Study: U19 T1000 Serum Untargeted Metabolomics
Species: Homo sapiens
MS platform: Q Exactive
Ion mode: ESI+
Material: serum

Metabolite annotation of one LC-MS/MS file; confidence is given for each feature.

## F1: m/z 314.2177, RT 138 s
strong (>30%): 89.0599 [C4H9O2+] 133.0862 [C6H13O3+]
medium (5-30%): 59.0496 [C3H7O+] 64.9779 87.0442 [C4H7O2+] 102.0915 147.1019 [C7H15O3+] 175.9958 177.1125 195.1225 [C8H19O5+] 198.8697 214.9320 253.1434 297.1910 [C13H29O7+ (NH3 lost)]
Result: Ion C13H32NO7+, likely [M+NH4]+ of C13H28O7; structure open. Likely class: Organooxygen compounds. Estimated probability 0.98.
Chance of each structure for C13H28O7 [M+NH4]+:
- hexaethylene glycol monomethyl ether, COCCOCCOCCOCCOCCOCCO (30%)
- OCCCOCCOCCOCCOCCOCCO (25%)
- CC(O)COCCOCCOCCOCCOCCO (7%)
- something else (38%)

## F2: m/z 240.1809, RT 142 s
strong (>30%): 59.0497 [C3H7O+] 103.0756 [C5H11O2+]
medium (5-30%): 104.0789 147.1019 [C7H15O3+ (C3H11NO2 lost)] 223.1543 [C10H23O5+ (NH3 lost)]
weak (<5%): 60.0530 89.0598 133.0863
Result: [M+NH4]+ of C10H22O5: Tetraglyme, COCCOCCOCCOCCOC. Likely class: Organooxygen compounds. Estimated probability 0.99.
Chance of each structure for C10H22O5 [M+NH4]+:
- Tetraglyme, COCCOCCOCCOCCOC (99%)
- something else (1%)

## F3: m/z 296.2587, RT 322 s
strong (>30%): 57.0704 [C4H9+] 67.0546 [C5H7+] 71.0859 [C5H11+] 81.0701 [C6H9+] 95.0856 [C7H11+] 116.0531 121.1014 [C9H13+] 123.1171 [C9H15+] 141.1277 [C9H17O+] 183.1384 [C11H19O2+] 279.2320 [C18H31O2+ (NH3 lost)]
medium (5-30%): 88.0216 109.1014 [C8H13+] 135.1171 [C10H15+] 139.1121 [C9H15O+] 148.0252 261.2215 [C18H29O+ (H2O + NH3 lost)] 296.2585 [precursor]
Result: Ion formula C18H34NO2+; adduct and structure open. Estimated probability 1.00.

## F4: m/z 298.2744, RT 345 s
strong (>30%): 57.0704 [C4H9+] 69.0703 [C5H9+] 81.0701 [C6H9+] 83.0858 [C6H11+] 95.0857 [C7H11+] 97.1013 [C7H13+] 109.1015 [C8H13+] 123.1171 [C9H15+] 245.2266 [C18H29+ (2 H2O + NH3 lost)]
medium (5-30%): 55.0547 [C4H7+] 67.0547 [C5H7+] 80.9480 82.9450 119.0858 [C9H11+] 133.1015 [C10H13+] 147.1172 [C11H15+] 149.1326 [C11H17+] 263.2374 [C18H31O+ (H2O + NH3 lost)]
Result: Ion formula C18H36NO2+; adduct and structure open. Estimated probability 1.00.
